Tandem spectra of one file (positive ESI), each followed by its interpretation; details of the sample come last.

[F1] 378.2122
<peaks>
83.0493 : 10 (C5H7O+)
97.0648 : 6 (C6H9O+)
101.0598 : 12 (C5H9O2+)
111.0441 : 67 (C6H7O2+)
115.0754 : 25 (C6H11O2+)
129.0546 : 40 (C6H9O3+)
143.0704 : 68 (C7H11O3+)
147.0653 : 13 (C6H11O4+)
161.0810 : 75 (C7H13O4+)
183.1017 : 16 (C10H15O3+ (C7H17NO5 lost))
201.1122 : 36 (C10H17O4+ (C7H15NO4 lost))
215.1280 : 100 (C11H19O4+ (C6H13NO4 lost))
233.1383 : 4
361.1901 : 6
</peaks>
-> Ion C17H32NO8+, likely [M+NH4]+ of C17H28O8; structure open. Retention time: 8.1 min.
Structure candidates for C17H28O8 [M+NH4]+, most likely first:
  COC(=O)CCCCC(=O)OCCCCOC(=O)CCCCC(=O)O (in silico): 0.07
  O=C(O)CCCCCC(=O)OCCCCOC(=O)CCCCC(=O)O (in silico): 0.04
  something else: 0.89

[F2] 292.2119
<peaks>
81.0701 : 3
95.0856 : 16 (C7H11+ (C7H19NO5 lost))
103.0754 : 4 (C5H11O2+ (C9H19NO3 lost))
109.1013 : 11 (C8H13+ (C6H17NO5 lost))
113.0598 : 2
155.1067 : 3
173.1174 : 3
199.1329 : 100 (C11H19O3+ (C3H11NO2 lost))
215.1274 : 2
</peaks>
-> Ion C14H30NO5+, likely [M+NH4]+ of C14H26O5; structure open. Likely class: Fatty Acyls. Retention time: 8.1 min.
Structure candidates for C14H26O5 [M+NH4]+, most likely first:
  COCCOCCOC(=O)CCCCCCC(C)=O (in silico): 0.12
  something else: 0.88

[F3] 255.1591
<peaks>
95.0855 : 21 (C7H11+ (C7H12O4 lost))
97.0648 : 18 (C6H9O+ (C8H14O3 lost))
107.0855 : 40 (C8H11+ (C6H12O4 lost))
111.0805 : 20 (C7H11O+ (C7H12O3 lost))
121.1012 : 29 (C9H13+ (C5H10O4 lost))
125.0961 : 100 (C8H13O+ (C6H10O3 lost))
135.1169 : 52 (C10H15+ (C4H8O4 lost))
153.0911 : 77 (C9H13O2+ (C5H10O2 lost))
181.1222 : 23 (C11H17O2+ (C3H6O2 lost))
209.1537 : 56 (C13H21O2+ (CH2O2 lost))
213.0492 : 20
237.1487 : 41 (C14H21O3+ (H2O lost))
237.1849 : 33
255.1596 : 53 (C14H23O4+ precursor)
</peaks>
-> Composition C14H23O4+; not identified further. Retention time: 8.2 min.

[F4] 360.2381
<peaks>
83.0492 : 6 (C5H7O+)
95.0491 : 4 (C6H7O+)
97.0284 : 3
99.0804 : 9 (C6H11O+)
105.0699 : 3
107.0856 : 4 (C8H11+)
111.0805 : 5 (C7H11O+)
125.0962 : 10 (C8H13O+)
153.0911 : 100 (C9H13O2+)
167.1067 : 5 (C10H15O2+ (C8H19NO4 lost))
171.1016 : 82 (C9H15O3+ (C9H19NO3 lost))
172.1332 : 3
183.1017 : 3
185.1173 : 7 (C10H17O3+ (C8H17NO3 lost))
</peaks>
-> Best ion formula, uncertain: C18H34NO6+. Retention time: 8.1 min.

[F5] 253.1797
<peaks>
105.0699 : 23 (C8H9+ (C7H16O3 lost))
107.0855 : 23 (C8H11+ (C7H14O3 lost))
119.0855 : 38 (C9H11+ (C6H14O3 lost))
121.1012 : 23 (C9H13+ (C6H12O3 lost))
133.1012 : 37 (C10H13+ (C5H12O3 lost))
143.0856 : 24
147.1169 : 33 (C11H15+ (C4H10O3 lost))
157.1013 : 38 (C12H13+ (C3H12O3 lost))
159.1169 : 100 (C12H15+ (C3H10O3 lost))
161.0962 : 23
173.1326 : 80 (C13H17+ (C2H8O3 lost))
199.1481 : 53 (C15H19+ (3 H2O lost))
217.1588 : 44 (C15H21O+ (2 H2O lost))
235.1693 : 33 (C15H23O2+ (H2O lost))
</peaks>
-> Composition C15H25O3+; not identified further. Retention time: 8.1 min.

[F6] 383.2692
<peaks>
119.0492 : 28 (C8H7O+)
192.1383 : 100 (C12H18NO+ (C12H17NO lost))
</peaks>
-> Composition C24H35N2O2+; not identified further. Retention time: 8.0 min.

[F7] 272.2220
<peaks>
107.0856 : 13 (C8H11+ (C7H19NO3 lost))
109.1013 : 43 (C8H13+ (C7H17NO3 lost))
125.0962 : 62 (C8H13O+ (C7H17NO2 lost))
149.1327 : 14 (C11H17+ (C4H13NO3 lost))
153.0911 : 31
155.1067 : 42 (C9H15O2+ (C6H15NO lost))
172.1333 : 100 (C9H18NO2+ (C6H12O lost))
173.1174 : 52 (C9H17O3+ (C6H13N lost))
199.0965 : 11
209.1537 : 41 (C13H21O2+ (C2H9NO lost))
214.0569 : 12
237.1485 : 31
237.1850 : 27 (C15H25O2+ (H2O + NH3 lost))
255.1592 : 91
</peaks>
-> Composition C15H30NO3+; not identified further. Retention time: 8.1 min.

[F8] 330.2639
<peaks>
107.0855 : 19 (C8H11+)
119.0856 : 22 (C9H11+)
121.1013 : 19 (C9H13+)
133.1013 : 20 (C10H13+ (C8H23NO4 lost))
147.1169 : 26 (C11H15+ (C7H21NO4 lost))
153.0913 : 19 (C9H13O2+ (C9H23NO2 lost))
157.1012 : 32 (C12H13+ (C6H23NO4 lost))
159.1169 : 89 (C12H15+ (C6H21NO4 lost))
161.0961 : 22 (C11H13O+ (C7H23NO3 lost))
173.1325 : 58 (C13H17+ (C5H19NO4 lost))
199.1482 : 63 (C15H19+ (C3H17NO4 lost))
217.1588 : 76 (C15H21O+ (C3H15NO3 lost))
235.1694 : 100 (C15H23O2+ (C3H13NO2 lost))
253.1800 : 34 (C15H25O3+ (C3H11NO lost))
</peaks>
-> Ion C18H36NO4+, likely [M+NH4]+ of C18H32O4; structure open. Retention time: 8.1 min.

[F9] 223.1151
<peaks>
107.0855 : 2
148.0340 : 4
149.0234 : 6
151.0576 : 16 (C9H11S+ (C4H8O lost))
157.1012 : 9 (C12H13+ (CH6OS lost))
162.0498 : 6
163.0576 : 100 (C10H11S+ (C3H8O lost))
171.1169 : 3
172.1246 : 42 (C13H16+•)
176.0654 : 11 (C11H12S+•)
177.0732 : 62 (C11H13S+ (C2H6O lost))
190.0809 : 2
205.1046 : 19 (C13H17S+ (H2O lost))
223.1151 : 65 (C13H19OS+ precursor)
</peaks>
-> Composition C13H19OS+; not identified further. Likely class: Thiophenols. Retention time: 8.1 min.

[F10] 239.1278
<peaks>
95.0492 : 9 (C6H7O+ (C7H12O3 lost))
105.0335 : 100 (C7H5O+ (C6H14O3 lost))
105.0699 : 6 (C8H9+ (C5H10O4 lost))
107.0855 : 7 (C8H11+ (C5H8O4 lost))
119.0856 : 8 (C9H11+ (C4H8O4 lost))
133.1012 : 7 (C10H13+ (C3H6O4 lost))
161.1326 : 12 (C12H17+ (CH2O4 lost))
163.0754 : 93 (C10H11O2+ (C3H8O2 lost))
175.1482 : 9
179.1067 : 17 (C11H15O2+ (C2H4O2 lost))
179.1427 : 6
193.1587 : 7
203.1432 : 13
221.1537 : 37
</peaks>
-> Ion C13H19O4+, likely [M+H]+ of C13H18O4; structure open. Likely class: Benzene and substituted derivatives. Retention time: 8.1 min.

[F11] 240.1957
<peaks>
81.0701 : 22 (C6H9+ (C8H17NO2 lost))
83.0857 : 14 (C6H11+ (C8H15NO2 lost))
95.0855 : 41 (C7H11+ (C7H15NO2 lost))
97.1012 : 15 (C7H13+ (C7H13NO2 lost))
107.0855 : 14 (C8H11+ (C6H15NO2 lost))
121.1012 : 26 (C9H13+ (C5H13NO2 lost))
135.0264 : 19
138.1278 : 15 (C9H16N+ (C5H10O2 lost))
164.0789 : 15
177.1638 : 24 (C13H21+ (CH5NO2 lost))
187.1482 : 15 (C14H19+ (2 H2O + NH3 lost))
194.1904 : 63 (C13H24N+ (CH2O2 lost))
222.1852 : 17 (C14H24NO+ (H2O lost))
240.1958 : 100 (C14H26NO2+ precursor)
</peaks>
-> Composition C14H26NO2+; not identified further. Retention time: 8.2 min.

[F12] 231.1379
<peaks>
121.0648 : 2
130.1227 : 13
131.1262 : 17
145.1012 : 3
158.0726 : 2
161.0962 : 3
171.0805 : 3
173.0962 : 100 (C12H13O+ (C3H6O lost))
213.1274 : 20 (C15H17O+ (H2O lost))
231.1379 : 8 (C15H19O2+ precursor)
</peaks>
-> Composition C15H19O2+; not identified further. Retention time: 8.0 min.

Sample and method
Source given for the study: environmental samples
Instrument: Q Exactive
Preparation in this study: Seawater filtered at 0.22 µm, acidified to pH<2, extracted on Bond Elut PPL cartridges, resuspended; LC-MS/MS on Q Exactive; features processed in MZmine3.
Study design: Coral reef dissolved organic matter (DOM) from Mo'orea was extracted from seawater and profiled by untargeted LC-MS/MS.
Setting: coral reef, Mo'orea
Method: Q Exactive LC-MS/MS, PPL extract
Material: seawater DOM (PPL extract)
Data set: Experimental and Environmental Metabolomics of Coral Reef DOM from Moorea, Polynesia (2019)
